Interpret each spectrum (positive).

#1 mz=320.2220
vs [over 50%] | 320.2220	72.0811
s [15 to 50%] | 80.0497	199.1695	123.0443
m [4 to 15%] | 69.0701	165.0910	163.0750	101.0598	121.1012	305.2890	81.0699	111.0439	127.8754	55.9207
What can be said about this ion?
Ion formula C19H30NO3+; adduct and structure open. tR 265 s.
Candidates for C19H29NO3 [M+H]+, with the chance of each: N-(1,3-benzodioxol-5-yl)dodecanamide, CCCCCCCCCCCC(=O)Nc1ccc2c(c1)OCO2, p=0.08; 9-(3,4-dihydroxyphenyl)-1-pyrrolidin-1-ylnonan-1-one, O=C(CCCCCCCCc1ccc(O)c(O)c1)N1CCCC1, p=0.06; other, p=0.86
Fragment ions: 69.0701: C5H9+; 72.0811: C4H10N+; 80.0497: C5H6N+; 81.0699: C6H9+; 101.0598: C5H9O2+; 111.0439: C6H7O2+; 121.1012: C9H13+ loss of C10H17NO3; 123.0443: C7H7O2+ loss of C12H23NO; 163.0750: C10H11O2+ loss of C9H19NO; 165.0910: C10H13O2+ loss of C9H17NO; 199.1695: C12H23O2+ loss of C7H7NO; 320.2220: C19H30NO3+ precursor

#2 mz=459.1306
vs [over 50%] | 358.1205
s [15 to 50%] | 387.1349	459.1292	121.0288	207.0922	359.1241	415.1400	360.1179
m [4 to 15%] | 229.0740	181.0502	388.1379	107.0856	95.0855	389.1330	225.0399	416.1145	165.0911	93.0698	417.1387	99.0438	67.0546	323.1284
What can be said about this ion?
Best structure, with high confidence: Losartan carboxylic acid, CCCCc1nc(Cl)c(C(=O)O)n1Cc1ccc(-c2ccccc2-c2nn[nH]n2)cc1 (C22H21ClN6O2, [M+Na]+). tR 257 s.
Candidates for C22H21ClN6O2 [M+Na]+, with the chance of each: Losartan carboxylic acid, CCCCc1nc(Cl)c(C(=O)O)n1Cc1ccc(-c2ccccc2-c2nn[nH]n2)cc1, p=0.95; other, p=0.05
Fragment ions: 67.0546: C5H7+; 93.0698: C7H9+; 95.0855: C7H11+; 99.0438: C5H7O2+; 107.0856: C8H11+; 121.0288: C7H5O2+; 415.1400: C21H21ClN6Na+ loss of CO2; 459.1292: C22H21ClN6NaO2+ precursor

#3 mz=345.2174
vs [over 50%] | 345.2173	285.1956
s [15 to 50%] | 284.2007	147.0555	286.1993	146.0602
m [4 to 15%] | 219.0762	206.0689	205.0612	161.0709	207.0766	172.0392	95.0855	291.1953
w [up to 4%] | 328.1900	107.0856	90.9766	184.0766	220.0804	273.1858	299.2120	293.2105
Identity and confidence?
C20H29N2O3+; most likely C20H28N2O3 as [M+H]+. No structure assigned. tR 264 s.
Fragment ions: 95.0855: C7H11+; 107.0856: C8H11+; 146.0602: C9H8NO+ loss of C11H21NO2; 147.0555: C8H7N2O+ loss of C12H22O2; 161.0709: C9H9N2O+ loss of C11H20O2; 172.0392: C10H6NO2+ loss of C10H23NO; 184.0766: C12H10NO+ loss of C8H19NO2; 205.0612: C10H9N2O3+ loss of C10H20; 206.0689: C10H10N2O3+•; 207.0766: C10H11N2O3+ loss of C10H18; 219.0762: C11H11N2O3+ loss of C9H18; 273.1858: C18H25O2+ loss of C2H4N2O; 284.2007: C19H26NO+ loss of CH3NO2; 285.1956: C18H25N2O+ loss of C2H4O2; 291.1953: C18H27O3+ loss of C2H2N2; 299.2120: C19H27N2O+ loss of CH2O2; 328.1900: C20H26NO3+ loss of NH3; 345.2173: C20H29N2O3+ precursor
